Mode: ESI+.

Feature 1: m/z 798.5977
pk 184.0733 100 C5H15NO4P+
pk 185.0770 9
pk 186.0774 3
pk 657.5807 51 C43H77O4+
pk 658.5878 2
Best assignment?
The ion is C45H85NO8P+. Class: Glycerophospholipids. Confidence 0.99. Retention 486 s. CE 21.

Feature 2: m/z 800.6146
pk 86.0965 2
pk 184.0732 100 C5H15NO4P+
pk 185.0769 8
pk 659.5897 2
pk 757.5140 2
Identity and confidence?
Likely formula C45H86NO8P ([M+H]+, ion C45H87NO8P+). Class: Glycerophospholipids. Confidence 0.97. Retention 486 s. CE 21.

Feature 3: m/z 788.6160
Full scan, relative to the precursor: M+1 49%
pk 184.0732 100 C5H15NO4P+
pk 788.6158 87 C44H87NO8P+ (precursor)
Best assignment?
Likely formula C44H86NO8P ([M+H]+, ion C44H87NO8P+). Class: Glycerophospholipids. Confidence 0.95. Retention 487 s. CE 21.

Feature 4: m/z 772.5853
pk 184.0732 100 C5H15NO4P+
pk 631.5654 22 C41H75O4+
Best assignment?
The ion is C43H83NO8P+. Class: Glycerophospholipids. Confidence 1.00. Retention 488 s. CE 21.

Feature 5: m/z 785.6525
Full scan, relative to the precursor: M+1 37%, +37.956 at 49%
pk 184.0733 100 C5H15NO4P+
pk 185.0770 2
pk 785.6497 15 C45H90N2O6P+ (precursor)
Identity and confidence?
Lipid: SM 40:2;O2 (C45H89N2O6P, [M+H]+). Retention 488 s. CE 21.

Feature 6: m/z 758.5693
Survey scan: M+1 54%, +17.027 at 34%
pk 184.0732 100 C5H15NO4P+
pk 281.0514 4
pk 299.0621 5
pk 355.0702 3
pk 359.0290 3
pk 415.0362 3
pk 429.0893 2
pk 758.5655 59 C42H81NO8P+ (precursor)
What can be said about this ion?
Level 3: PC 34:2 | C42H80NO8P | [M+H]+. Retention 489 s. CE 21.

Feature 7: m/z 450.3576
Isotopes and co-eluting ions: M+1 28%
pk 60.0808 100 C3H10N+
pk 149.0232 5 C8H5O3+
pk 391.2837 6 C24H39O4+ (loss of C3H9N)
pk 450.3575 17 C27H48NO4+ (precursor)
Which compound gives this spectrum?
The ion is C27H48NO4+. Confidence 0.97. Retention 489 s. CE 21.

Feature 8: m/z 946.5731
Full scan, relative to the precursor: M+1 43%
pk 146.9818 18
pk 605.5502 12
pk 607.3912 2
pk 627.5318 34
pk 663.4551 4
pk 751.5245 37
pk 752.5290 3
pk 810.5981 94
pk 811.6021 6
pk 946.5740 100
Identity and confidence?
No annotation. Retention 489 s. CE 21.

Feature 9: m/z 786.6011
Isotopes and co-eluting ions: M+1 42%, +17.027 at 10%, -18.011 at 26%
pk 184.0732 100 C5H15NO4P+
pk 645.5809 6 C42H77O4+
pk 786.5991 77 C44H85NO8P+ (precursor)
Best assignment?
The ion is C44H85NO8P+. Class: Glycerophospholipids. Confidence 1.00. Retention 493 s. CE 21.

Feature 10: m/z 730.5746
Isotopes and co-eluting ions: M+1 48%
pk 85.1013 3
pk 184.0733 100 C5H15NO4P+
pk 339.2892 5 C21H39O3+
pk 340.2927 9
pk 341.2966 5
pk 367.3200 2
pk 368.3246 4
pk 369.3273 2
pk 393.2932 2
pk 591.5710 26 C39H75O3+
Annotation?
The ion is C41H81NO7P+. Class: Glycerophospholipids. Confidence 0.98. Retention 493 s. CE 21.

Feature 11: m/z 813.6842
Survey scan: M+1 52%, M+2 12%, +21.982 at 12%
pk 184.0732 100 C5H15NO4P+
pk 813.6884 43 C47H94N2O6P+ (precursor)
Annotation?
Likely formula C47H93N2O6P ([M+H]+, ion C47H94N2O6P+). Class: Sphingolipids. Confidence 0.97. Retention 495 s. CE 21.

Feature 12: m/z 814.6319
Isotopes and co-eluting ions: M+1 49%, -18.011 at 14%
pk 184.0732 100 C5H15NO4P+
pk 185.0772 5
pk 814.6313 41 C46H89NO8P+ (precursor)
Which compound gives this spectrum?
Likely formula C46H88NO8P ([M+H]+, ion C46H89NO8P+). Class: Glycerophospholipids. Confidence 0.93. Retention 496 s. CE 21.

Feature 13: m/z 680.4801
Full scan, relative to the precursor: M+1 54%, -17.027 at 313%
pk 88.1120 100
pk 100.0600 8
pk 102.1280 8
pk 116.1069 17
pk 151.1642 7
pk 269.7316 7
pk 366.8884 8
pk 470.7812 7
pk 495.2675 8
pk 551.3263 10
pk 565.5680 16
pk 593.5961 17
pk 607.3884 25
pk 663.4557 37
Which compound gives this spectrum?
The ion is C42H67NO4P+. This ion alone may not settle the call. Confidence 0.97. Retention 497 s. CE 21.

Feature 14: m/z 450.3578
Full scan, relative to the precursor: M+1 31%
pk 60.0808 100 C3H10N+
pk 149.0234 4
pk 391.2853 8 C24H39O4+ (loss of C3H9N)
pk 450.3575 13 C27H48NO4+ (precursor)
What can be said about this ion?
The ion is C27H48NO4+. Confidence 0.97. Retention 498 s. CE 21.

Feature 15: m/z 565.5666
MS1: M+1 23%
pk 281.2952 13 C18H37N2+
pk 282.2791 23 C18H36NO+
pk 299.3058 18 C18H39N2O+
pk 309.3263 14 C20H41N2+
pk 310.3105 25 C20H40NO+
pk 311.3137 1
pk 327.3369 18 C20H43N2O+
pk 461.8305 1
pk 547.5577 2
pk 565.5665 100 C36H73N2O2+ (precursor)
Best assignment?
The ion is C36H73N2O2+. Class: Fatty Acyls. Confidence 1.00. Retention 500 s. CE 21.

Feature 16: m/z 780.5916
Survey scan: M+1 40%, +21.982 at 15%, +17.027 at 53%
pk 95.0856 3 C7H11+
pk 118.1226 8 C6H16NO+
pk 121.1013 3 C9H13+
pk 184.0735 3 C5H15NO4P+
pk 361.2736 28 C23H37O3+
pk 389.3050 17 C25H41O3+
pk 391.3220 5
pk 392.2921 5 C20H43NO4P+
pk 417.3372 3 C27H45O3+
pk 420.3234 14 C22H47NO4P+
pk 639.5709 6 C43H75O3+
pk 721.4810 2
pk 737.5440 3
pk 780.5905 100 C45H83NO7P+ (precursor)
What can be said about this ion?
The ion is C45H83NO7P+. Class: Glycerophospholipids. Confidence 0.99. Retention 501 s. CE 21.

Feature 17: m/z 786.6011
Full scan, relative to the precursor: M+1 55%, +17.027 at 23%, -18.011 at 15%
pk 184.0731 100 C5H15NO4P+
pk 606.6180 2
pk 786.5985 58 C44H85NO8P+ (precursor)
Which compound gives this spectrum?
PC 36:2, C44H84NO8P, [M+H]+; phosphatidylcholine by its class-specific fragments. Retention 502 s. CE 21.

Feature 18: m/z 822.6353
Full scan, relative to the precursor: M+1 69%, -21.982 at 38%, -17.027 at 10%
pk 164.0085 3
pk 184.0733 100 C5H15NO4P+
pk 626.5873 2
pk 681.5822 4
pk 750.5806 2
pk 776.5909 4
pk 779.5601 3
pk 809.6537 6
pk 810.5849 4
pk 822.6395 95 C48H89NO7P+ (precursor)
Annotation?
ether phosphatidylcholine; PC O-40:5; C48H88NO7P; [M+H]+. Retention 502 s. CE 21.

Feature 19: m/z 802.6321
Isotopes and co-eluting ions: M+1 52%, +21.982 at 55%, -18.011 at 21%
pk 184.0733 100 C5H15NO4P+
pk 185.0766 3
pk 413.2660 14 C19H42O7P+
pk 660.6017 3
pk 661.6056 14
pk 759.5279 4
pk 802.6338 75 C45H89NO8P+ (precursor)
What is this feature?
The ion is C45H89NO8P+. Class: Glycerophospholipids. Confidence 0.99. Retention 504 s. CE 21.

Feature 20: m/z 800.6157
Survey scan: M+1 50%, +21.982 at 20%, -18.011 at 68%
pk 184.0733 50 C5H15NO4P+
pk 185.0770 5
pk 659.5968 100 C43H79O4+
pk 660.5986 5
pk 782.6772 3
pk 800.6175 62 C45H87NO8P+ (precursor)
What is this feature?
The ion is C45H87NO8P+. Class: Glycerophospholipids. Confidence 1.00. Retention 504 s. CE 21.

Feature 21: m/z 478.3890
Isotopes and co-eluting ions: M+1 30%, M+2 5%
pk 71.0856 5 C5H11+
pk 88.1121 100 C5H14N+
pk 149.0236 2
pk 356.9902 2
pk 478.3896 11 C29H52NO4+ (precursor)
Which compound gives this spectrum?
Ion formula probably C29H52NO4+. Confidence 0.74. Retention 506 s. CE 21.

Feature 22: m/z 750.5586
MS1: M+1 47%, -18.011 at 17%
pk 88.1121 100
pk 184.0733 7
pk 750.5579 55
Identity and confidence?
Not annotated. Retention 506 s. CE 21.

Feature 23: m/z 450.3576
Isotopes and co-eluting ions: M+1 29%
pk 60.0808 100 C3H10N+
pk 149.0233 4 C8H5O3+
pk 391.2848 5 C24H39O4+ (loss of C3H9N)
pk 450.3574 12 C27H48NO4+ (precursor)
What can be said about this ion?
The ion is C27H48NO4+. Confidence 0.97. Retention 506 s. CE 21.

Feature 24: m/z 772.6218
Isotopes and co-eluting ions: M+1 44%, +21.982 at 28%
pk 184.0732 100 C5H15NO4P+
pk 631.5657 2
pk 772.6217 75 C44H87NO7P+ (precursor)
What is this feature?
[M+H]+ of PC O-36:2, C44H86NO7P (rule-based lipid annotation). Retention 507 s. CE 21.

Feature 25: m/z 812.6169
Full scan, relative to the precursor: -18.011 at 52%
pk 86.0964 2
pk 184.0732 100 C5H15NO4P+
pk 207.9982 5
pk 671.5973 2
pk 812.6115 18 C46H87NO8P+ (precursor)
Best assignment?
Level 3: PC 38:3 | C46H86NO8P | [M+H]+. Retention 507 s. CE 21.

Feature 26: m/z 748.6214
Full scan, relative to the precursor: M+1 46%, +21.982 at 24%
pk 184.0732 100 C5H15NO4P+
pk 185.0768 2
pk 748.6210 77 C42H87NO7P+ (precursor)
What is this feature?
[M+H]+ of PC O-34:0, C42H86NO7P. Confidence 0.99. Retention 507 s. CE 21.

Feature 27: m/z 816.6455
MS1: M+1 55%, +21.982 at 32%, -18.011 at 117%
pk 184.0732 100 C5H15NO4P+
pk 185.0770 10
pk 186.0776 5
pk 631.5648 3
pk 816.6462 42 C46H91NO8P+ (precursor)
Which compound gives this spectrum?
Level 3: PC 38:1 | C46H90NO8P | [M+H]+. Retention 508 s. CE 21.

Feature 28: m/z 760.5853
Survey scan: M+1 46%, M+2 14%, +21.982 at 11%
pk 184.0732 100 C5H15NO4P+
pk 299.0619 3
pk 760.5839 76 C42H83NO8P+ (precursor)
Annotation?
PC 34:1, C42H82NO8P, [M+H]+; phosphatidylcholine by its class-specific fragments. Only the total of carbons and double bonds is known. Retention 509 s. CE 21.

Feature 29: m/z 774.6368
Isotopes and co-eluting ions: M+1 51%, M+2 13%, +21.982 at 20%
pk 184.0733 100 C5H15NO4P+
pk 774.6382 65 C44H89NO7P+ (precursor)
What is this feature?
Likely formula C44H88NO7P ([M+H]+, ion C44H89NO7P+). Class: Glycerophospholipids. Confidence 0.95. Retention 510 s. CE 21.

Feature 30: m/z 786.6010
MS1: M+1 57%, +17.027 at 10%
pk 184.0733 100 C5H15NO4P+
pk 786.5990 68 C44H85NO8P+ (precursor)
Annotation?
The ion is C44H85NO8P+. Class: Glycerophospholipids. Confidence 1.00. Retention 510 s. CE 21.

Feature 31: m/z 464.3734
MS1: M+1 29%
pk 74.0964 100 C4H12N+
pk 149.0234 2
pk 391.2852 3
pk 464.3723 8 C28H50NO4+ (precursor)
Annotation?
Ion formula probably C28H50NO4+. Confidence 0.78. Retention 512 s. CE 21.

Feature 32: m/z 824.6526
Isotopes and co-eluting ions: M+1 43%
pk 184.0733 100 C5H15NO4P+
pk 641.6033 10 C47H77+
pk 683.5958 9 C45H79O4+
pk 765.5960 12
pk 806.6879 3
pk 824.6572 98 C48H91NO7P+ (precursor)
Best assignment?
[M+H]+ of PC O-40:4, C48H90NO7P (rule-based lipid annotation). Sum composition; the individual chains are not resolved. Retention 512 s. CE 21.

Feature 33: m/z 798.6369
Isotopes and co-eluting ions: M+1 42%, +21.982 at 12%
pk 86.0965 2
pk 184.0733 100 C5H15NO4P+
pk 657.5793 3
pk 798.6361 73 C46H89NO7P+ (precursor)
Annotation?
[M+H]+ of PC O-38:3, C46H88NO7P (rule-based lipid annotation). Retention 513 s. CE 21.

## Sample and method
Source: Homo sapiens; human cytomegalovirus
MS platform: Thermo Orbitrap Exploris 240
Run details: treatment: HCMV infection with phosphonoacetic acid; strain: primary human foreskin fibroblasts (HFF); material: cultured primary fibroblast cells; dose: 100 ug/mL; method: positive mode, reversed phase C18; time: 72 hours post infection
Dataset: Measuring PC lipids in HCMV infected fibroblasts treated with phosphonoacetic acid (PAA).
